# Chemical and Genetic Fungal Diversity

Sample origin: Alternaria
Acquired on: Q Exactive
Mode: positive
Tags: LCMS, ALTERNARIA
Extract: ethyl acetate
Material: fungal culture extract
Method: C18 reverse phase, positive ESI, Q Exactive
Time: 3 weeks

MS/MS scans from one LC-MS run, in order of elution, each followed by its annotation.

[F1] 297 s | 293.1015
175.1115 (6)
201.0906 (7)
213.0907 (5) (C14H13O2+)
229.0856 (22) (C14H13O3+)
231.1012 (5) (C14H15O3+)
239.0697 (7) (C15H11O3+)
257.0804 (100) (C15H13O4+)
258.0839 (8)
275.0910 (39) (C15H15O5+)
293.1012 (5) (C15H17O6+ (precursor))
Annotation: Formula C15H16O6, ion [M+H]+. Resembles Altenuene (C12(C)CC(O)C(O)C=C1c1cc(OC)cc(O)c1C(=O)O2) but not peak for peak; possibly an isomer. (Organoheterocyclic compounds / Benzopyrans)

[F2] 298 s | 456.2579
71.0491 (18) (C4H7O+)
81.0698 (22) (C6H9+)
86.0963 (26)
95.0854 (18) (C7H11+)
97.0646 (15) (C6H9O+)
107.0854 (17) (C8H11+)
111.0802 (15) (C7H11O+)
119.0854 (100) (C9H11+)
121.0647 (26) (C8H9O+)
123.1165 (14) (C9H15+)
133.1011 (18) (C10H13+)
145.1010 (28) (C11H13+)
153.0545 (23) (C8H9O3+)
156.1016 (17) (C8H14NO2+)
157.1009 (18) (C12H13+)
173.0958 (53) (C12H13O+)
179.0702 (15) (C10H11O3+)
199.1115 (15) (C14H15O+)
203.1061 (16) (C13H15O2+)
241.1582 (16) (C17H21O+)
243.0648 (14) (C14H11O4+)
271.0596 (17)
283.1685 (17)
296.0911 (29)
301.0856 (40)
303.1583 (58)
315.0312 (20)
438.1603 (18)
Annotation: Composition C23H38NO8+; not identified further. This ion alone may not settle the call.

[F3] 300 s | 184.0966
72.0807 (3) (C4H10N+)
83.0490 (2) (C5H7O+)
97.0646 (3) (C6H9O+)
100.0755 (2) (C5H10NO+)
111.0439 (2) (C6H7O2+)
111.0802 (2) (C7H11O+)
121.0646 (3) (C8H9O+)
123.0438 (2) (C7H7O2+)
124.0754 (2) (C7H10NO+)
125.0595 (26) (C7H9O2+)
139.0751 (35) (C8H11O2+)
140.0785 (2)
141.0543 (2) (C7H9O3+)
142.0494 (4) (C6H8NO3+)
142.0860 (4) (C7H12NO2+)
157.0857 (6) (C8H13O3+)
165.0907 (2)
166.0857 (9) (C9H12NO2+)
167.0699 (22) (C9H11O3+)
184.0964 (100) (C9H14NO3+ (precursor))
Annotation: C9H14NO3+; most likely C9H13NO3 as [M+H]+. No structure assigned.
Ranked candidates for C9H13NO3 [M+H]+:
  0.15 3-Aipta, CC(=O)C1=C(O)C(C(C)C)NC1=O
  0.85 not listed

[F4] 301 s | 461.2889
67.0552 (7)
85.0658 (30)
95.0501 (9)
95.0866 (7)
113.0595 (27) (C6H9O2+)
123.0801 (12) (C8H11O+)
137.0958 (8) (C9H13O+)
159.1164 (7) (C12H15+)
161.0957 (9) (C11H13O+)
265.1581 (32)
283.1687 (33) (C19H23O2+)
295.2047 (14) (C21H27O+)
301.1789 (14) (C19H25O3+)
311.1998 (14) (C21H27O2+)
313.2161 (11) (C21H29O2+)
367.2256 (10) (C24H31O3+)
385.2359 (18) (C24H33O4+)
389.2461 (16) (C27H33O2+)
406.0812 (9)
407.2568 (54) (C27H35O3+)
408.2598 (10)
417.2227 (12)
425.2671 (100) (C27H37O4+)
426.2704 (18)
443.2772 (70) (C27H39O5+)
444.1080 (11)
444.2804 (14)
461.2875 (77) (C27H41O6+ (precursor))
Annotation: Composition C27H41O6+; not identified further.

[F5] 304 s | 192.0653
174.0547 (71) (C10H8NO2+)
175.0582 (4)
192.0649 (100) (C10H10NO3+ (precursor))
Annotation: Composition C10H10NO3+; not identified further.
